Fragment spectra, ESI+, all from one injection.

{"spectrum": "S1", "pepmass": 354.2845, "precursor_charge": "1+", "MZ": [59.0498,87.0444,103.0755,119.0704,121.0859,163.1328,175.1327,354.2828], "relInt": [9,5,100,4,3,5,14,10], "ann": ["C3H7O+","C4H7O2+","C5H11O2+","C5H11O3+","","C8H19O3+ loss of C9H21NO3","C9H19O3+ loss of C8H21NO3","C17H40NO6+ (precursor)"]}
Annotation: C17H40NO6+; most likely C17H36O6 as [M+NH4]+. No structure assigned. Class: Organooxygen compounds. (p = 0.93). Retention time: 845 s.
Possible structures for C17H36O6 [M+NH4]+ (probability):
- 0.42 CCCCOCCOCCOCOCCOCCOCCCC
- 0.58 none of these

{"spectrum": "S2", "pepmass": 470.3260, "precursor_charge": "1+", "MZ": [97.0652,99.0806,181.1217,249.1639,267.1736,285.1848,297.2211,341.2470,393.2777,411.2881,429.2990,470.3256], "relInt": [4,3,5,3,15,4,4,3,7,19,100,9], "ann": ["","","C11H17O2+","","C19H23O+","","","","C27H37O2+ loss of C2H7NO2","C27H39O3+ loss of C2H5NO","C27H41O4+ loss of C2H3N","C29H44NO4+ (precursor)"]}
Annotation: Ion formula C29H44NO4+; adduct and structure open. This ion alone may not settle the call. (p = 0.97). Retention time: 849 s.

{"spectrum": "S3", "pepmass": 488.3365, "precursor_charge": "1+", "MZ": [69.0702,115.0753,181.1212,229.1579,267.1741,285.1842,297.2224,341.2455,393.2783,411.2889,429.2991,447.3093,488.3341], "relInt": [5,6,4,8,23,13,9,3,21,34,42,100,8], "ann": ["C5H9+","C6H11O2+","","C16H21O+","C19H23O+","C19H25O2+","","","C27H37O2+ loss of C2H9NO3","C27H39O3+ loss of C2H7NO2","C27H41O4+ loss of C2H5NO","C27H43O5+ loss of C2H3N","C29H46NO5+ (precursor)"]}
Annotation: Ion formula C29H46NO5+; adduct and structure open. (p = 0.96). Retention time: 851 s.

{"spectrum": "S4", "pepmass": 727.4250, "precursor_charge": "1+", "MZ": [69.0701,73.0290,111.0442,115.0755,269.1895,281.2271,287.1999,299.2365,305.2102,317.2466,395.2936,413.3039,431.3148,449.3257], "relInt": [4,4,8,14,9,5,36,10,4,14,7,24,100,30], "ann": ["","C3H5O2+","C6H7O2+","C6H11O2+","C19H25O+","C21H29+","C19H27O2+","C21H31O+","","C21H33O2+","C27H39O2+","C27H41O3+","C27H43O4+","C27H45O5+"]}
Annotation: Ion formula C38H63O13+; adduct and structure open. Class: Steroids and steroid derivatives. (p = 0.99). Retention time: 852 s.

{"spectrum": "S5", "pepmass": 404.2637, "precursor_charge": "1+", "MZ": [67.0546,71.0860,95.0856,99.0806,121.1010,139.1116,151.1111,163.1116,277.2158,295.2262,323.2213,341.2318,369.2263,387.2364], "relInt": [4,8,4,16,4,17,10,5,75,100,10,10,7,6], "ann": ["","C5H11+","","C6H11O+","C9H13+","C9H15O+","C10H15O+","C11H15O+","C18H29O2+ loss of C2H9NO5","C18H31O3+ loss of C2H7NO4","C19H31O4+ loss of CH7NO3","C19H33O5+ loss of CH5NO2","C20H33O6+ loss of H2O + NH3","C20H35O7+ loss of NH3"]}
Annotation: C20H38NO7+; most likely C20H34O7 as [M+NH4]+. No structure assigned. (p = 0.90). Retention time: 856 s.

{"spectrum": "S6", "pepmass": 353.2682, "precursor_charge": "1+", "MZ": [67.0548,81.0703,95.0857,107.0856,109.1013,121.1012,135.1167,149.1323,163.1480,173.1322,243.2103,261.2208,335.2568,353.2681], "relInt": [9,17,18,9,11,12,12,13,13,10,29,100,9,53], "ann": ["C5H7+","C6H9+","C7H11+","C8H11+","C8H13+","C9H13+","C10H15+","C11H17+","C12H19+ loss of C9H18O4","C13H17+ loss of C8H20O4","C18H27+ loss of C3H10O4","C18H29O+ loss of C3H8O3","C21H35O3+ loss of H2O","C21H37O4+ (precursor)"]}
Annotation: Lipid MG 18:3 (C21H36O4, [M+H]+); chains and positions are not fixed. (p = 0.92). Retention time: 856 s.

{"spectrum": "S7", "pepmass": 390.3210, "precursor_charge": "1+", "MZ": [86.0604,88.0761,90.0552,102.0554,132.0654,326.3047,329.1194,331.1350,344.3143,349.1451,354.2997,372.1649,372.3101,390.3207], "relInt": [12,4,5,4,42,6,5,22,6,6,4,4,7,100], "ann": ["C4H8NO+","C4H10NO+","C3H8NO2+","C4H8NO2+","C5H10NO3+","C20H40NO2+ loss of CH2O2 + H2O","","","","","C21H40NO3+ loss of 2 H2O","","C21H42NO4+ loss of H2O","C21H44NO5+ (precursor)"]}
Annotation: C21H44NO5+; most likely C21H43NO5 as [M+H]+. No structure assigned. (p = 0.95). Retention time: 870 s.
Possible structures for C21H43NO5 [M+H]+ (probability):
- 0.18 CCCCCCCCCCCCCCC(O)C(O)C(CO)NC(C)C(=O)O (in silico)
- 0.82 none of these

{"spectrum": "S8", "pepmass": 238.1217, "precursor_charge": "1+", "MZ": [79.0544,97.0025,105.0337,117.0700,122.0600,238.1223], "relInt": [1,1,16,20,13,100], "ann": ["C6H7+ loss of C10H9NO","","C7H5O+ loss of C9H11N","C9H9+ loss of C7H7NO","C7H8NO+ loss of C9H8","C16H16NO+ (precursor)"]}
Annotation: Ion formula C16H16NO+; adduct and structure open. Possibly formed in the source. (p = 0.93). Retention time: 873 s.

{"spectrum": "S9", "pepmass": 356.2793, "precursor_charge": "1+", "MZ": [72.0449,118.0499,315.0809,338.2693,356.2788], "relInt": [20,100,14,3,81], "ann": ["C3H6NO+","C4H8NO3+","","","C20H38NO4+ (precursor)"]}
Annotation: Ion formula C20H38NO4+; adduct and structure open. (p = 0.94). Retention time: 877 s.

{"spectrum": "S10", "pepmass": 351.2525, "precursor_charge": "1+", "MZ": [71.0860,81.0702,93.0701,95.0859,99.0807,107.0857,121.1012,135.1167,149.1322,151.1114,161.1322,179.1427,277.2157,351.2522], "relInt": [17,9,9,7,16,7,9,14,5,5,6,51,30,100], "ann": ["C5H11+","C6H9+","C7H9+","C7H11+","C6H11O+","C8H11+","C9H13+","C10H15+","C11H17+","C10H15O+","C12H17+ loss of C9H18O4","C12H19O+ loss of C9H16O3","C18H29O2+ loss of C3H6O2","C21H35O4+ (precursor)"]}
Annotation: Ion formula C21H35O4+; adduct and structure open. (p = 1.00). Retention time: 882 s.

{"spectrum": "S11", "pepmass": 413.3044, "precursor_charge": "1+", "MZ": [69.0704,81.0703,97.0650,99.0807,115.0754,121.1011,231.1740,251.1790,269.1894,281.2256,299.2362,377.2821,395.2937,413.3042], "relInt": [7,3,3,8,5,3,3,5,29,3,6,3,16,100], "ann": ["C5H9+","C6H9+","C6H9O+","C6H11O+","C6H11O2+","C9H13+","C16H23O+ loss of C11H18O2","C19H23+ loss of C8H18O3","C19H25O+ loss of C8H16O2","C21H29+ loss of C6H12O3","C21H31O+ loss of C6H10O2","","C27H39O2+ loss of H2O","C27H41O3+ (precursor)"]}
Annotation: Ion formula C27H41O3+; adduct and structure open. Possibly formed in the source. (p = 1.00). Retention time: 899 s.

{"spectrum": "S12", "pepmass": 490.3521, "precursor_charge": "1+", "MZ": [69.0702,115.0751,177.0551,269.1893,281.2245,287.1995,299.2366,317.2474,377.2842,395.2934,413.3038,431.3149,449.3210], "relInt": [4,6,4,13,5,15,6,5,4,16,49,100,3], "ann": ["C5H9+","C6H11O2+","C10H9O3+","C19H25O+","","C19H27O2+","C21H31O+ loss of C8H17NO4","C21H33O2+ loss of C8H15NO3","C27H37O+ loss of C2H11NO4","C27H39O2+ loss of C2H9NO3","C27H41O3+ loss of C2H7NO2","C27H43O4+ loss of C2H5NO",""]}
Annotation: Ion formula C29H48NO5+; adduct and structure open. (p = 0.93). Retention time: 902 s.

{"spectrum": "S13", "pepmass": 353.2680, "precursor_charge": "1+", "MZ": [67.0548,81.0703,95.0858,109.1013,121.1012,123.1169,135.1165,149.1322,163.1478,173.1320,243.2103,261.2208,335.2580,353.2677], "relInt": [10,15,15,17,12,14,12,12,9,9,23,100,8,96], "ann": ["C5H7+","C6H9+","C7H11+","C8H13+","C9H13+","C9H15+","C10H15+","C11H17+","C12H19+ loss of C9H18O4","C13H17+ loss of C8H20O4","C18H27+ loss of C3H10O4","C18H29O+ loss of C3H8O3","C21H35O3+ loss of H2O","C21H37O4+ (precursor)"]}
Annotation: Ion formula C21H37O4+; adduct and structure open. Class: Fatty Acyls. (p = 1.00). Retention time: 905 s.

{"spectrum": "S14", "pepmass": 727.4249, "precursor_charge": "1+", "MZ": [111.0440,115.0390,115.0753,269.1885,281.2253,287.2000,299.2362,305.2107,317.2468,395.2934,413.3043,431.3149,449.3255], "relInt": [8,3,5,8,5,9,5,3,4,15,36,100,24], "ann": ["C6H7O2+","","C6H11O2+","","C21H29+","C19H27O2+","C21H31O+","","","C27H39O2+","C27H41O3+","C27H43O4+","C27H45O5+"]}
Annotation: Ion formula C38H63O13+; adduct and structure open. Class: Steroids and steroid derivatives. (p = 0.99). Retention time: 906 s.

{"spectrum": "S15", "pepmass": 559.3625, "precursor_charge": "1+", "MZ": [68.0098,83.0495,111.0442,115.0753,129.0545,269.1890,299.2366,395.2938,413.3040,429.2999,431.3142,523.3408,541.3498,559.3609], "relInt": [4,25,100,4,5,14,6,11,37,7,9,5,12,11], "ann": ["","C5H7O+","C6H7O2+","C6H11O2+","C6H9O3+","C19H25O+","C21H31O+","C27H39O2+ loss of C6H12O5","C27H41O3+ loss of C6H10O4","C27H41O4+ loss of C6H10O3","C27H43O4+ loss of C6H8O3","C33H47O5+ loss of 2 H2O","","C33H51O7+ (precursor)"]}
Annotation: Ion formula C33H51O7+; adduct and structure open. (p = 0.97). Retention time: 907 s.

{"spectrum": "S16", "pepmass": 395.2939, "precursor_charge": "1+", "MZ": [69.0704,81.0703,99.0807,125.0960,145.1011,147.1166,159.1166,181.1219,213.1633,251.1790,269.1895,281.2256,377.2832,395.2937], "relInt": [5,3,5,3,3,3,4,3,4,19,12,5,9,100], "ann": ["C5H9+","C6H9+","C6H11O+","C8H13O+","C11H13+","C11H15+","C12H15+","C11H17O2+","C16H21+ loss of C11H18O2","C19H23+ loss of C8H16O2","C19H25O+ loss of C8H14O","C21H29+ loss of C6H10O2","C27H37O+ loss of H2O","C27H39O2+ (precursor)"]}
Annotation: Ion formula C27H39O2+; adduct and structure open. (p = 0.98). Retention time: 907 s.

{"spectrum": "S17", "pepmass": 520.3390, "precursor_charge": "1+", "MZ": [86.0969,104.1072,184.0731,502.3294,520.3390], "relInt": [8,76,82,10,100], "ann": ["C5H12N+","C5H14NO+","C5H15NO4P+","C26H49NO6P+ loss of H2O","C26H51NO7P+ (precursor)"]}
Annotation: lysophosphatidylcholine; LPC 18:2; C26H50NO7P; [M+H]+. Retention time: 909 s.

{"spectrum": "S18", "pepmass": 172.1331, "precursor_charge": "1+", "MZ": [57.0705,67.0547,83.0857,95.0860,109.1013,119.0856,130.9664,137.0959,148.9770,155.1063,172.1329], "relInt": [5,30,3,5,100,7,6,8,14,23,8], "ann": ["C4H9+ loss of C5H9NO2","C5H7+ loss of C4H11NO2","","C7H11+ loss of C2H7NO2","C8H13+ loss of CH5NO2","C9H11+ loss of 2 H2O + NH3","","C9H13O+ loss of H2O + NH3","","C9H15O2+ loss of NH3","C9H18NO2+ (precursor)"]}
Annotation: Ion formula C9H18NO2+; adduct and structure open. Class: Lactones. (p = 1.00). Retention time: 921 s.

{"spectrum": "S19", "pepmass": 179.1429, "precursor_charge": "1+", "MZ": [67.0547,79.0547,81.0703,83.0495,83.0860,91.0545,93.0701,95.0858,97.0650,105.0701,119.0855,133.1011,161.1322,179.1427], "relInt": [21,16,26,10,8,13,12,23,14,8,15,15,22,100], "ann": ["C5H7+ loss of C7H12O","C6H7+ loss of C6H12O","C6H9+ loss of C6H10O","C5H7O+ loss of C7H12","C6H11+ loss of C6H8O","C7H7+ loss of C5H12O","C7H9+ loss of C5H10O","C7H11+ loss of C5H8O","C6H9O+ loss of C6H10","C8H9+ loss of C4H10O","C9H11+ loss of C3H8O","C10H13+ loss of C2H6O","C12H17+ loss of H2O","C12H19O+ (precursor)"]}
Annotation: Ion formula C12H19O+; adduct and structure open. (p = 1.00). Retention time: 938 s.

{"spectrum": "S20", "pepmass": 625.2654, "precursor_charge": "1+", "MZ": [508.2452,531.2350,547.2308,551.2250,552.2355,553.2810,565.2446,566.2518,575.2288,579.2601,581.2750,597.2746,607.2526,625.2643], "relInt": [2,1,5,2,15,4,4,2,2,7,12,1,7,100], "ann": ["","","C30H33N3O7+•","","C32H32N4O5+•","C33H37N4O4+ loss of C2O3","C33H33N4O5+ loss of C2H4O2","","C34H31N4O5+ loss of CH6O2","C34H35N4O5+ loss of CH2O2","C34H37N4O5+ loss of CO2","","","C35H37N4O7+ (precursor)"]}
Annotation: C35H37N4O7+; most likely C35H36N4O7 as [M+H]+. No structure assigned. Class: Tetrapyrroles and derivatives. (p = 0.97). Retention time: 943 s.

{"spectrum": "S21", "pepmass": 711.4311, "precursor_charge": "1+", "MZ": [57.0341,73.0288,85.0287,97.0287,115.0389,129.0545,253.1948,271.2051,289.2154,415.3200,433.3301,567.3179,579.3884,711.4304], "relInt": [11,38,13,11,23,9,34,100,38,11,51,9,33,81], "ann": ["C3H5O+","C3H5O2+","C4H5O2+","C5H5O2+","C5H7O3+","C6H9O3+","C19H25+","C19H27O+","C19H29O2+","C27H43O3+","C27H45O4+","","C33H55O8+ loss of C5H8O4","C38H63O12+ (precursor)"]}
Annotation: C38H63O12+; most likely C38H62O12 as [M+H]+. No structure assigned. Class: Steroids and steroid derivatives. (p = 0.93). Retention time: 948 s.

{"spectrum": "S22", "pepmass": 522.3423, "precursor_charge": "1+", "MZ": [69.0703,104.1075,115.0758,125.0960,184.0735,269.1892,287.1994,299.2369,311.2934,361.2000,395.2908,413.3054,505.3150,522.3422], "relInt": [5,3,8,23,5,4,3,3,24,41,4,9,52,100], "ann": ["C5H9+","","C6H11O2+","C8H13O+","","C19H25O+","C19H27O2+","C21H31O+","C20H39O2+","C21H29O5+ loss of C8H19NO2","","C27H41O3+ loss of C2H7NO4","C29H45O7+ loss of NH3","C29H48NO7+ (precursor)"]}
Annotation: Level 4: C29H48NO7+. Retention time: 987 s.

{"spectrum": "S23", "pepmass": 331.2264, "precursor_charge": "1+", "MZ": [97.0030,109.1017,149.0960,161.1332,163.1120,189.1274,215.1438,253.1948,266.8735,271.2050,284.8843,313.2172,314.1118,331.2276], "relInt": [2,1,2,2,3,7,4,10,3,20,2,2,16,100], "ann": ["","C8H13+","C10H13O+ loss of C11H18O2","C12H17+ loss of C9H14O3","C11H15O+ loss of C10H16O2","C13H17O+ loss of C8H14O2","C15H19O+ loss of C6H12O2","C19H25+ loss of C2H6O3","","C19H27O+ loss of C2H4O2","","","","C21H31O3+ (precursor)"]}
Annotation: Ion formula C21H31O3+; adduct and structure open. (p = 1.00). Retention time: 992 s.
Possible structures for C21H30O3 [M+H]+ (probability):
- 0.10 15-Oxo-kaur-16-en-19-oic acid methyl ester, C=C1C(=O)C23CCC4C(C)(C(=O)OC)CCCC4(C)C2CCC1C3
- 0.06 Trestolone acetate, CC(=O)OC1CCC2C3C(C)CC4=CC(=O)CCC4C3CCC12C
- 0.04 C=C1C2CC=C3C4(C)CCCC(C)(C(=O)OC)C4CCC3(C2)C1O
- 0.04 C=C1CC23CCC4C(C)(C(=O)OC)CCCC4(C)C2CCC(=O)C13
- 0.76 none of these

{"spectrum": "S24", "pepmass": 601.4097, "precursor_charge": "1+", "MZ": [69.0702,173.1169,181.1220,249.1631,267.1738,269.2251,285.1844,297.2213,315.2303,383.2944,393.2791,411.2886,429.2989,601.4071], "relInt": [13,13,10,16,49,9,63,10,10,38,24,100,79,59], "ann": ["C5H9+","C9H17O3+","C11H17O2+","C19H21+","C19H23O+","","C19H25O2+","C21H29O+","","C26H39O2+","C27H37O2+","C27H39O3+ loss of C9H18O4","C27H41O4+ loss of C9H16O3","C36H57O7+ (precursor)"]}
Annotation: Ion formula C36H57O7+; adduct and structure open. (p = 0.92). Retention time: 1012 s.

{"spectrum": "S25", "pepmass": 397.3096, "precursor_charge": "1+", "MZ": [67.8951,69.0704,81.0701,99.0805,115.0756,147.1168,161.1321,181.1222,215.1795,253.1945,271.2047,283.2415,379.2986,397.3095], "relInt": [4,10,5,5,5,4,5,5,12,75,5,11,17,100], "ann": ["","C5H9+","C6H9+","C6H11O+","C6H11O2+","C11H15+","C12H17+","C11H17O2+","C16H23+ loss of C11H18O2","C19H25+ loss of C8H16O2","C19H27O+ loss of C8H14O","C21H31+ loss of C6H10O2","C27H39O+ loss of H2O","C27H41O2+ (precursor)"]}
Annotation: Ion formula C27H41O2+; adduct and structure open. (p = 1.00). Retention time: 1030 s.

{"spectrum": "S26", "pepmass": 433.3305, "precursor_charge": "1+", "MZ": [67.8932,69.0703,121.1012,145.1010,159.1172,253.1945,271.2050,433.3302], "relInt": [4,4,5,4,3,20,100,73], "ann": ["","","C9H13+","","","","C19H27O+ loss of C8H18O3","C27H45O4+ (precursor)"]}
Annotation: C27H45O4+; most likely C27H44O4 as [M+H]+. No structure assigned. Class: Prenol lipids. (p = 0.96). Retention time: 1030 s.
Possible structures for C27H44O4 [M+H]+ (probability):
- 0.35 Gitogenin, CC1CCC2(OC1)OC1CC3C4CCC5CC(O)C(O)CC5(C)C4CCC3(C)C1C2C
- 0.08 CC1CCC2(OC1)OC1CC3C4CCC5C(O)C(O)CCC5(C)C4CCC3(C)C1C2C
- 0.07 5beta-spirostan-1beta,3alpha-diol, CC1CCC2(OC1)OC1CC3C4CCC5CC(O)CC(O)C5(C)C4CCC3(C)C1C2C
- 0.06 Rockogenin, CC1CCC2(OC1)OC1CC3C4CCC5CC(O)CCC5(C)C4CC(O)C3(C)C1C2C
- 0.05 Chlorogenin, CC1CCC2(OC1)OC1CC3C4CC(O)C5CC(O)CCC5(C)C4CCC3(C)C1C2C
- 0.39 none of these

{"spectrum": "S27", "pepmass": 434.2896, "precursor_charge": "1+", "MZ": [67.8883,69.0703,83.0857,97.1013,111.1167,147.0438,165.0544,217.1945,235.2048,253.2156,311.2939], "relInt": [3,3,3,7,4,100,48,8,11,41,3], "ann": ["","","","C7H13+","C8H15+","C9H7O2+","C9H9O3+","C16H25+","C16H27O+ loss of C9H13NO4","C16H29O2+ loss of C9H11NO3",""]}
Annotation: Ion formula C25H40NO5+; adduct and structure open. Class: Cinnamic acids and derivatives. (p = 1.00). Retention time: 1056 s.

{"spectrum": "S28", "pepmass": 392.2789, "precursor_charge": "1+", "MZ": [82.0652,94.0287,95.0857,110.0601,112.0392,136.0393,154.0492,263.2365,312.2654,330.2769,348.2887,356.2580,374.2680,392.2777], "relInt": [13,15,10,38,21,23,11,25,11,29,49,21,40,100], "ann": ["C5H8N+","C5H4NO+","C7H11+","C6H8NO+","C5H6NO2+","C7H6NO2+","C7H8NO3+","C18H31O+ loss of C5H7NO3","","","C22H38NO2+ loss of CO2","C23H34NO2+ loss of 2 H2O","C23H36NO3+ loss of H2O","C23H38NO4+ (precursor)"]}
Annotation: Ion formula C23H38NO4+; adduct and structure open. (p = 0.96). Retention time: 1060 s.

{"spectrum": "S29", "pepmass": 458.3472, "precursor_charge": "1+", "MZ": [83.0858,97.1013,121.1008,125.0961,135.1164,171.1008,189.1117,235.2048,253.2158,369.2776,387.2869,405.2992,423.3094,441.3204], "relInt": [6,9,9,25,10,14,82,8,9,7,17,58,100,53], "ann": ["C6H11+","C7H13+","C9H13+","C8H13O+","C10H15+","C9H15O3+","C9H17O4+","C16H27O+","C16H29O2+","C25H37O2+ loss of H11NO4","","C25H41O4+ loss of 2 H2O + NH3","C25H43O5+ loss of H2O + NH3","C25H45O6+ loss of NH3"]}
Annotation: C25H48NO6+; most likely C25H44O6 as [M+NH4]+. No structure assigned. (p = 0.98). Retention time: 1063 s.

{"spectrum": "S30", "pepmass": 413.3047, "precursor_charge": "1+", "MZ": [69.0703,95.0858,97.0650,115.0755,121.1010,125.0959,181.1219,213.1627,231.1738,251.1788,269.1893,299.2362,395.2935,413.3040], "relInt": [14,3,19,8,4,3,4,3,11,4,47,6,16,100], "ann": ["C5H9+","C7H11+","C6H9O+","C6H11O2+","C9H13+","C8H13O+","C11H17O2+","","C16H23O+ loss of C11H18O2","","C19H25O+ loss of C8H16O2","C21H31O+ loss of C6H10O2","C27H39O2+ loss of H2O","C27H41O3+ (precursor)"]}
Annotation: Level 3: related to the [M+H-H2O]+ ion of Tigogenin, CC1CCC2(OC1)OC1CC3C4CCC5CC(O)CCC5(C)C4CCC3(C)C1C2C, with +O -H2 (+13.9793 Da). Ion formula C27H41O3+. The scaffold is a hypothesis. Retention time: 1079 s.

{"spectrum": "S31", "pepmass": 300.2013, "precursor_charge": "1+", "MZ": [57.0704,62.0606,71.0860,89.0600,133.0858,177.1118,283.1745,283.2620], "relInt": [3,100,3,25,19,6,46,13], "ann": ["","","","C4H9O2+","C6H13O3+ loss of C6H17NO4","","C12H27O7+ loss of NH3",""]}
Annotation: Ion formula C12H30NO7+; adduct and structure open. Class: Organooxygen compounds. (p = 0.98). Retention time: 1091 s.

{"spectrum": "S32", "pepmass": 547.4354, "precursor_charge": "1+", "MZ": [81.0702,95.0858,97.1014,109.1011,121.1008,135.1166,149.1320,251.1999,259.2049,261.2206,269.2098,511.4145,529.4240,547.4400], "relInt": [11,13,8,9,10,8,8,16,17,24,14,24,100,12], "ann": ["C6H9+","C7H11+","C7H13+","C8H13+","C9H13+","C10H15+","C11H17+","C16H27O2+","C18H27O+","C18H29O+","","C34H55O3+ loss of 2 H2O","C34H57O4+ loss of H2O","C34H59O5+ (precursor)"]}
Annotation: Ion formula C34H59O5+; adduct and structure open. (p = 0.98). Retention time: 1094 s.

{"spectrum": "S33", "pepmass": 268.2632, "precursor_charge": "1+", "MZ": [57.0705,69.0704,81.0703,83.0860,95.0858,97.1015,111.1169,114.0914,121.1012,135.1168,149.1324,233.2260,251.2366,268.2629], "relInt": [8,11,7,16,7,16,9,7,7,9,7,23,20,100], "ann": ["C4H9+","C5H9+ loss of C12H25NO","C6H9+ loss of C11H25NO","C6H11+ loss of C11H23NO","C7H11+ loss of C10H23NO","C7H13+ loss of C10H21NO","C8H15+ loss of C9H19NO","C6H12NO+ loss of C11H22","C9H13+ loss of C8H21NO","C10H15+ loss of C7H19NO","","C17H29+ loss of H2O + NH3","C17H31O+ loss of NH3","C17H34NO+ (precursor)"]}
Annotation: Ion formula C17H34NO+; adduct and structure open. (p = 0.99). Retention time: 1096 s.

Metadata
Source: Solanum
MS platform: Q Exactive Plus
Preparation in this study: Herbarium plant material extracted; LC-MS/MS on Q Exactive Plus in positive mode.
Sample metadata: method: positive mode, Q Exactive Plus; material: herbarium plant specimen
Title: RFA Herbarium Solanum samples 2018
Keywords: Solanum, Herbarium
Accession: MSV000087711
